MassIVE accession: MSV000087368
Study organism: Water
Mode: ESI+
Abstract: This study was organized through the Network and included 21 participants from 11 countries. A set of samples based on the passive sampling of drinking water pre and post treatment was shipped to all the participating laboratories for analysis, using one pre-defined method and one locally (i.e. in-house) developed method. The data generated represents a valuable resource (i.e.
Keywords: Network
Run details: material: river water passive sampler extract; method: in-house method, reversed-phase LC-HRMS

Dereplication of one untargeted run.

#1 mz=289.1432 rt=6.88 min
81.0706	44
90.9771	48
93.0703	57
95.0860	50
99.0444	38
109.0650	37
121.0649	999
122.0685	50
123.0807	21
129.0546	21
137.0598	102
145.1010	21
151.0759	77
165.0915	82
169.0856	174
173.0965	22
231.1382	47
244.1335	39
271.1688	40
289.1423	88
Likely formula C17H20O4 ([M+H]+, ion C17H21O4+).
Fragment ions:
81.0706 C6H9+
93.0703 C7H9+
95.0860 C7H11+
121.0649 C8H9O+
137.0598 C8H9O2+
151.0759 C9H11O2+
165.0915 C10H13O2+
169.0856 C9H13O3+
231.1382 C15H19O2+
289.1423 C17H21O4+ precursor

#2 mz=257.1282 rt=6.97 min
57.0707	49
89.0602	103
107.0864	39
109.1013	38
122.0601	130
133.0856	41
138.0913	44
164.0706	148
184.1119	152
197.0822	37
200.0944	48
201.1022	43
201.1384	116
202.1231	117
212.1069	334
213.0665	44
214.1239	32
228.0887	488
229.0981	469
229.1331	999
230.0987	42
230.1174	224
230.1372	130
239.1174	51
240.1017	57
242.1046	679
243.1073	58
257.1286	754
Ion formula C15H17N2O2+; adduct and structure open.
Fragment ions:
57.0707 C4H9+
122.0601 C7H8NO+
138.0913 C8H12NO+
164.0706 C9H10NO2+
184.1119 C13H14N+
201.1022 C12H13N2O+
201.1384 C13H17N2+
202.1231 C13H16NO+
212.1069 C14H14NO+
213.0665 C12H9N2O2+
228.0887 C13H12N2O2+•
229.0981 C13H13N2O2+
229.1331 C14H17N2O+
230.1174 C14H16NO2+
239.1174 C15H15N2O+
240.1017 C15H14NO2+
242.1046 C14H14N2O2+•
257.1286 C15H17N2O2+ precursor

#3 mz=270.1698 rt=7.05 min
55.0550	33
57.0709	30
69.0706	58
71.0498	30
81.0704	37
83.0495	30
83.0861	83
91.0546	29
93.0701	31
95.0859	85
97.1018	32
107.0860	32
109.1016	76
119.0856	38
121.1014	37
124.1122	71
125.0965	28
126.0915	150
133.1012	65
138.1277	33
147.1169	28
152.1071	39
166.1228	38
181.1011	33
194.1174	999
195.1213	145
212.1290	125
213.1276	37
Ion formula C14H24NO4+; adduct and structure open.
Fragment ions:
69.0706 C5H9+
83.0861 C6H11+
95.0859 C7H11+
109.1016 C8H13+
124.1122 C8H14N+
126.0915 C7H12NO+
133.1012 C10H13+
194.1174 C11H16NO2+
212.1290 C11H18NO3+

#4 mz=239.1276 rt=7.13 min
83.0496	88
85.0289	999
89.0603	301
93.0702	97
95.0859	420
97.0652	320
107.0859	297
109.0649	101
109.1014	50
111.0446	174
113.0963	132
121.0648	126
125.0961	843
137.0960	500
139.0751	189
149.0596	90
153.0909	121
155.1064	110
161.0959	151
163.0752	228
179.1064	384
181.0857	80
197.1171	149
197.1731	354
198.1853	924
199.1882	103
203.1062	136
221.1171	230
Likely formula C13H18O4 ([M+H]+, ion C13H19O4+).
Fragment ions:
83.0496 C5H7O+
85.0289 C4H5O2+
89.0603 C4H9O2+
93.0702 C7H9+
95.0859 C7H11+
97.0652 C6H9O+
107.0859 C8H11+
109.0649 C7H9O+
109.1014 C8H13+
111.0446 C6H7O2+
113.0963 C7H13O+
121.0648 C8H9O+
125.0961 C8H13O+
137.0960 C9H13O+
139.0751 C8H11O2+
149.0596 C9H9O2+
153.0909 C9H13O2+
155.1064 C9H15O2+
161.0959 C11H13O+
163.0752 C10H11O2+
179.1064 C11H15O2+
181.0857 C10H13O3+
197.1171 C11H17O3+
203.1062 C13H15O2+
221.1171 C13H17O3+

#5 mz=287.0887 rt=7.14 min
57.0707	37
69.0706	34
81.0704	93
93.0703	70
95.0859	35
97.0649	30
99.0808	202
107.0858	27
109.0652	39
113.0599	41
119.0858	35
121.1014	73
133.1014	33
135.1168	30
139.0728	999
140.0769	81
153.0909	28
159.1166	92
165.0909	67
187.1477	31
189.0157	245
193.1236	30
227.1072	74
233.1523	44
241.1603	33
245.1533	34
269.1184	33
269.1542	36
Likely formula C14H16O5 ([M+Na]+, ion C14H16NaO5+).
Ranked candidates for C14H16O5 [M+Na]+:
2-(5-oxohexoxycarbonyl)benzoic acid, CC(=O)CCCCOC(=O)c1ccccc1C(=O)O 14%
2-[4-(oxiran-2-yl)butoxycarbonyl]benzoic acid, O=C(O)c1ccccc1C(=O)OCCCCC1CO1 6%
other 80%
Fragment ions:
81.0704 C6H9+
93.0703 C7H9+
99.0808 C6H11O+
113.0599 C6H9O2+
121.1014 C9H13+
139.0728 C6H12NaO2+
159.1166 C12H15+
165.0909 C10H13O2+
189.0157 C8H6NaO4+

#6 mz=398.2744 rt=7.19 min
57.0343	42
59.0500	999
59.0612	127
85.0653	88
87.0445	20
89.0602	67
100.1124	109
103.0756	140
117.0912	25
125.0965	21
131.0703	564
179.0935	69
Likely formula C18H36O8 ([M+NH4]+, ion C18H40NO8+). Class: Organooxygen compounds.
Ranked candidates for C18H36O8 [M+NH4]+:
CC(O)COC(C)COC(C)COC(C)COC(C)COC(C)C(=O)O (in silico) 20%
CC(O)COC(C)COC(C)COC(C)C(=O)OC(C)COC(C)CO 3%
other 77%
Fragment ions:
57.0343 C3H5O+
59.0500 C3H7O+
85.0653 C5H9O+
89.0602 C4H9O2+
103.0756 C5H11O2+
131.0703 C6H11O3+

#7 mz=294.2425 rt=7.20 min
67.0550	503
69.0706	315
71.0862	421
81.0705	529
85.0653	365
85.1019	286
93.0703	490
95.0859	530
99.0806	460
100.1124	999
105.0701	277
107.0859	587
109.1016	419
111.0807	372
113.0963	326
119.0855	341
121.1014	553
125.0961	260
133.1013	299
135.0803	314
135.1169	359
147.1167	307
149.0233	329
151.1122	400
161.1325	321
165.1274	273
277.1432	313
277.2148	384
Ion formula C18H32NO2+; adduct and structure open.
Fragment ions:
67.0550 C5H7+
69.0706 C5H9+
71.0862 C5H11+
81.0705 C6H9+
85.0653 C5H9O+
85.1019 C6H13+
93.0703 C7H9+
95.0859 C7H11+
99.0806 C6H11O+
105.0701 C8H9+
107.0859 C8H11+
109.1016 C8H13+
111.0807 C7H11O+
113.0963 C7H13O+
119.0855 C9H11+
121.1014 C9H13+
125.0961 C8H13O+
133.1013 C10H13+
135.0803 C9H11O+
135.1169 C10H15+
147.1167 C11H15+
151.1122 C10H15O+
161.1325 C12H17+
165.1274 C11H17O+

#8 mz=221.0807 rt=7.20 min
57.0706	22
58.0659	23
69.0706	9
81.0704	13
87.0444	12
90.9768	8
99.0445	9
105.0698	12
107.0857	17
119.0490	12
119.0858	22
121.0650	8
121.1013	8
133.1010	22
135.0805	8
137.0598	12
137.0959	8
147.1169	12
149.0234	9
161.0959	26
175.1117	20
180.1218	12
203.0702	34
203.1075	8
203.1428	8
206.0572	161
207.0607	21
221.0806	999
Ion formula C12H13O4+; adduct and structure open.
Fragment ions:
57.0706 C4H9+
69.0706 C5H9+
81.0704 C6H9+
87.0444 C4H7O2+
99.0445 C5H7O2+
105.0698 C8H9+
107.0857 C8H11+
119.0490 C8H7O+
119.0858 C9H11+
121.0650 C8H9O+
121.1013 C9H13+
133.1010 C10H13+
135.0805 C9H11O+
137.0598 C8H9O2+
137.0959 C9H13O+
149.0234 C8H5O3+
203.0702 C12H11O3+
206.0572 C11H10O4+•
221.0806 C12H13O4+ precursor

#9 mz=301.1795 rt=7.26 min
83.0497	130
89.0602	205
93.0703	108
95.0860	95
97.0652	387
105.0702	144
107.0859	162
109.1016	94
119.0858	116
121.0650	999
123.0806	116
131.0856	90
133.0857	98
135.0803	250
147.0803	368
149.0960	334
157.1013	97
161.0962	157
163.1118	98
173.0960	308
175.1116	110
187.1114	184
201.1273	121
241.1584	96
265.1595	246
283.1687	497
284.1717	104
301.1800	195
Ion formula C19H25O3+; adduct and structure open. Class: Steroids and steroid derivatives.
Fragment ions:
83.0497 C5H7O+
93.0703 C7H9+
95.0860 C7H11+
97.0652 C6H9O+
105.0702 C8H9+
107.0859 C8H11+
109.1016 C8H13+
119.0858 C9H11+
121.0650 C8H9O+
123.0806 C8H11O+
131.0856 C10H11+
135.0803 C9H11O+
147.0803 C10H11O+
149.0960 C10H13O+
157.1013 C12H13+
161.0962 C11H13O+
163.1118 C11H15O+
173.0960 C12H13O+
175.1116 C12H15O+
187.1114 C13H15O+
201.1273 C14H17O+
241.1584 C17H21O+
265.1595 C19H21O+
283.1687 C19H23O2+
301.1800 C19H25O3+ precursor

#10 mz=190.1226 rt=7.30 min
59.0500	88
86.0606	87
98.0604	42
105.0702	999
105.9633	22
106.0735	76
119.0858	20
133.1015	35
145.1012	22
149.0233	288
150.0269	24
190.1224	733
Ion formula C12H16NO+; adduct and structure open.
Fragment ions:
59.0500 C3H7O+
86.0606 C4H8NO+
98.0604 C5H8NO+
105.0702 C8H9+
190.1224 C12H16NO+ precursor

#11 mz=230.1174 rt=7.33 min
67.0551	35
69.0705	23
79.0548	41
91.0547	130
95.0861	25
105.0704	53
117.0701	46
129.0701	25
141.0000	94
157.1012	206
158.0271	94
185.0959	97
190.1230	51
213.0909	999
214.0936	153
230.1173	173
Ion formula C14H16NO2+; adduct and structure open.
Fragment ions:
79.0548 C6H7+
91.0547 C7H7+
105.0704 C8H9+
117.0701 C9H9+
157.1012 C12H13+
185.0959 C13H13O+
213.0909 C14H13O2+
230.1173 C14H16NO2+ precursor

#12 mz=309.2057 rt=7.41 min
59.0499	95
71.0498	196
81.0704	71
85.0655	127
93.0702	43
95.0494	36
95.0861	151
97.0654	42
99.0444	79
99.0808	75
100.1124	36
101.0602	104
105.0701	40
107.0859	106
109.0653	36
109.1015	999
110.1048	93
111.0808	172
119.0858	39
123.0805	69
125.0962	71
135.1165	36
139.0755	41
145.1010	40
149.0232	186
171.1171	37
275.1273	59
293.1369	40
Likely formula C18H28O4 ([M+H]+, ion C18H29O4+).
Fragment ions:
59.0499 C3H7O+
71.0498 C4H7O+
81.0704 C6H9+
85.0655 C5H9O+
93.0702 C7H9+
95.0861 C7H11+
97.0654 C6H9O+
99.0444 C5H7O2+
99.0808 C6H11O+
101.0602 C5H9O2+
105.0701 C8H9+
107.0859 C8H11+
109.1015 C8H13+
111.0808 C7H11O+
123.0805 C8H11O+
125.0962 C8H13O+
139.0755 C8H11O2+
145.1010 C11H13+
149.0232 C8H5O3+

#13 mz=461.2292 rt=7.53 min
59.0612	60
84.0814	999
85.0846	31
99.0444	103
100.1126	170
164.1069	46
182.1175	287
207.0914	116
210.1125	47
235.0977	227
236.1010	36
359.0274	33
Likely formula C25H28N6O3 ([M+H]+, ion C25H29N6O3+). Class: Benzene and substituted derivatives.
Ranked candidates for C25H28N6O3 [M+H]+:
CC(=O)CCC(=O)NC1(C(=O)NCc2ccc(-c3ccccc3-c3nn[nH]n3)cc2)CCCC1 (in silico) 13%
O=CCCCC(=O)NC1(C(=O)NCc2ccc(-c3ccccc3-c3nn[nH]n3)cc2)CCCC1 10%
other 77%
Fragment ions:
59.0612 C2H7N2+
84.0814 C5H10N+
99.0444 C5H7O2+
100.1126 C6H14N+
164.1069 C10H14NO+
182.1175 C10H16NO2+
207.0914 C14H11N2+
210.1125 C11H16NO3+
235.0977 C14H11N4+

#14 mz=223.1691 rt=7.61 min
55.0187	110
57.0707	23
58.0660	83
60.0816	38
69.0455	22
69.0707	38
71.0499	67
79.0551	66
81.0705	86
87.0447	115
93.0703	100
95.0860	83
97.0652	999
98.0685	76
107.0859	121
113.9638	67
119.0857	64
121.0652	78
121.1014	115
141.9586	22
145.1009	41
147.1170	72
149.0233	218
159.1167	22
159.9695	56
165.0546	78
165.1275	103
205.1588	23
Likely formula C14H22O2 ([M+H]+, ion C14H23O2+).
Fragment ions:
55.0187 C3H3O+
71.0499 C4H7O+
79.0551 C6H7+
81.0705 C6H9+
87.0447 C4H7O2+
93.0703 C7H9+
95.0860 C7H11+
97.0652 C6H9O+
107.0859 C8H11+
119.0857 C9H11+
121.0652 C8H9O+
121.1014 C9H13+
145.1009 C11H13+
147.1170 C11H15+
165.1275 C11H17O+

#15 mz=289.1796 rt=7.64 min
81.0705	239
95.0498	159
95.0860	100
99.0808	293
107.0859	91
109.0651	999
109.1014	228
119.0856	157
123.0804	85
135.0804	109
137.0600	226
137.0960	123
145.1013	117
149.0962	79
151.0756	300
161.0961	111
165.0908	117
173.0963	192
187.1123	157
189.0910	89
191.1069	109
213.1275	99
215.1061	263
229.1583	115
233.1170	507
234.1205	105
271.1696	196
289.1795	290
Ion formula C18H25O3+; adduct and structure open.
Fragment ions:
81.0705 C6H9+
95.0498 C6H7O+
95.0860 C7H11+
99.0808 C6H11O+
107.0859 C8H11+
109.0651 C7H9O+
109.1014 C8H13+
119.0856 C9H11+
123.0804 C8H11O+
135.0804 C9H11O+
137.0600 C8H9O2+
137.0960 C9H13O+
145.1013 C11H13+
149.0962 C10H13O+
151.0756 C9H11O2+
161.0961 C11H13O+
165.0908 C10H13O2+
173.0963 C12H13O+
187.1123 C13H15O+
189.0910 C12H13O2+
191.1069 C12H15O2+
213.1275 C15H17O+
215.1061 C14H15O2+
229.1583 C16H21O+
233.1170 C14H17O3+
271.1696 C18H23O2+
289.1795 C18H25O3+ precursor

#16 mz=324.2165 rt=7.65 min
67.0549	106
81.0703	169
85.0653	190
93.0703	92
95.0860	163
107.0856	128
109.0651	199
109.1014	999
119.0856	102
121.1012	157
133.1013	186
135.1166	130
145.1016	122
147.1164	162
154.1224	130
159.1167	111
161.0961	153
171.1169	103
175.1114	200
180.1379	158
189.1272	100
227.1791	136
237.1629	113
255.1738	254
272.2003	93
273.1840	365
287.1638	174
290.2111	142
Ion formula C18H30NO4+; adduct and structure open.
Fragment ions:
67.0549 C5H7+
81.0703 C6H9+
85.0653 C5H9O+
93.0703 C7H9+
95.0860 C7H11+
107.0856 C8H11+
109.0651 C7H9O+
109.1014 C8H13+
119.0856 C9H11+
121.1012 C9H13+
133.1013 C10H13+
135.1166 C10H15+
145.1016 C11H13+
147.1164 C11H15+
154.1224 C9H16NO+
159.1167 C12H15+
161.0961 C11H13O+
171.1169 C13H15+
175.1114 C12H15O+
180.1379 C11H18NO+
189.1272 C13H17O+
227.1791 C17H23+

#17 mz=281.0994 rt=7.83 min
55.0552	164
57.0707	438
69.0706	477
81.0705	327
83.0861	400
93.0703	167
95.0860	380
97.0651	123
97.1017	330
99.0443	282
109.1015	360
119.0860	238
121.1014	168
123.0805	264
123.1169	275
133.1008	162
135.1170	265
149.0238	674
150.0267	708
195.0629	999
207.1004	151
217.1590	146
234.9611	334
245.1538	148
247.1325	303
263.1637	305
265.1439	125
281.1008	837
Likely formula C12H18O6 ([M+Na]+, ion C12H18NaO6+).
Fragment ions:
55.0552 C4H7+
57.0707 C4H9+
69.0706 C5H9+
81.0705 C6H9+
83.0861 C6H11+
93.0703 C7H9+
95.0860 C7H11+
97.0651 C6H9O+
97.1017 C7H13+
99.0443 C5H7O2+
109.1015 C8H13+
119.0860 C9H11+
121.1014 C9H13+
123.0805 C8H11O+
123.1169 C9H15+
133.1008 C10H13+
135.1170 C10H15+
149.0238 C8H5O3+
195.0629 C8H12NaO4+
281.1008 C12H18NaO6+ precursor

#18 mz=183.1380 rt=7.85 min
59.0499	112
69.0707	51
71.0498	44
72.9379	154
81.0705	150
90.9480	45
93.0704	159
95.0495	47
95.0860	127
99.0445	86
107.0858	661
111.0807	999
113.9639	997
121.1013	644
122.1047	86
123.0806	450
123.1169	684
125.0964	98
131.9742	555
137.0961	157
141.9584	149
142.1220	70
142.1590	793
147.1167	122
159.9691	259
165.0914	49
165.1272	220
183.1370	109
Likely formula C11H18O2 ([M+H]+, ion C11H19O2+).
Fragment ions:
59.0499 C3H7O+
69.0707 C5H9+
71.0498 C4H7O+
81.0705 C6H9+
93.0704 C7H9+
95.0495 C6H7O+
95.0860 C7H11+
99.0445 C5H7O2+
107.0858 C8H11+
111.0807 C7H11O+
121.1013 C9H13+
123.0806 C8H11O+
123.1169 C9H15+
125.0964 C8H13O+
137.0961 C9H13O+
147.1167 C11H15+
165.1272 C11H17O+
183.1370 C11H19O2+ precursor

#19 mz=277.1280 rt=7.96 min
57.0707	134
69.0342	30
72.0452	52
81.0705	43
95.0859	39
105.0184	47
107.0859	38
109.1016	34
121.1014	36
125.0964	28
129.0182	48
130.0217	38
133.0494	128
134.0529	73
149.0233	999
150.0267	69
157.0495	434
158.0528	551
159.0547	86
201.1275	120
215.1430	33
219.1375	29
Likely formula C12H20O7 ([M+H]+, ion C12H21O7+). Class: Carboxylic acids and derivatives.
Ranked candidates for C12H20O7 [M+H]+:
Triethyl citrate, CCOC(=O)CC(O)(CC(=O)OCC)C(=O)OCC 10%
other 90%
Fragment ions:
57.0707 C4H9+
81.0705 C6H9+
105.0184 C3H5O4+
129.0182 C5H5O4+
133.0494 C5H9O4+
149.0233 C8H5O3+
157.0495 C7H9O4+

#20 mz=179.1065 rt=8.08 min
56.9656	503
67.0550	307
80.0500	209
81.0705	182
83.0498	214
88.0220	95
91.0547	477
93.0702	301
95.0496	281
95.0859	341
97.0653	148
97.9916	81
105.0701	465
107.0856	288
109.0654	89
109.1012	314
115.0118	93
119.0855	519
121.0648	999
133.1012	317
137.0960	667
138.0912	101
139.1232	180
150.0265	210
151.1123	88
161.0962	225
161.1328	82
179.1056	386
Ion formula C11H15O2+; adduct and structure open.
Fragment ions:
67.0550 C5H7+
81.0705 C6H9+
83.0498 C5H7O+
91.0547 C7H7+
93.0702 C7H9+
95.0496 C6H7O+
95.0859 C7H11+
97.0653 C6H9O+
105.0701 C8H9+
107.0856 C8H11+
109.0654 C7H9O+
109.1012 C8H13+
119.0855 C9H11+
121.0648 C8H9O+
133.1012 C10H13+
137.0960 C9H13O+
151.1123 C10H15O+
161.0962 C11H13O+
179.1056 C11H15O2+ precursor

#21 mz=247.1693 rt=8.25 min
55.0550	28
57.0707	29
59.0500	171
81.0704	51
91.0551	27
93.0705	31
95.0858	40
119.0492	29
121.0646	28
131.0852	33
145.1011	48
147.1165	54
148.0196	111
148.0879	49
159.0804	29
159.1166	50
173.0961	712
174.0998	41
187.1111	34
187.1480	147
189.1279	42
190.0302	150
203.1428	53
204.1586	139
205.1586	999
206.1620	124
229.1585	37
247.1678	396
Ion formula C16H23O2+; adduct and structure open.
Fragment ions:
59.0500 C3H7O+
81.0704 C6H9+
95.0858 C7H11+
145.1011 C11H13+
147.1165 C11H15+
159.1166 C12H15+
173.0961 C12H13O+
187.1480 C14H19+
189.1279 C13H17O+
203.1428 C14H19O+
205.1586 C14H21O+
247.1678 C16H23O2+ precursor

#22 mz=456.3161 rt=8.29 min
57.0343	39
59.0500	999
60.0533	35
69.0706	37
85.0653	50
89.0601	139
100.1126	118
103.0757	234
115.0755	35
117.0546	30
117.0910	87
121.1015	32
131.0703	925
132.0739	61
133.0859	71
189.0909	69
Likely formula C21H42O9 ([M+NH4]+, ion C21H46NO9+).
Ranked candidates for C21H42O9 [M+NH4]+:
CC(O)COC(C)COC(C)COC(C)COC(C)COC(C)COC(C)C(=O)O (in silico) 15%
CC(O)COC(C)COC(C)COC(C)COC(C)COC(C)COCCC(=O)O 5%
other 80%
Fragment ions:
59.0500 C3H7O+
85.0653 C5H9O+
89.0601 C4H9O2+
103.0757 C5H11O2+
117.0910 C6H13O2+
131.0703 C6H11O3+
133.0859 C6H13O3+
189.0909 C12H13O2+
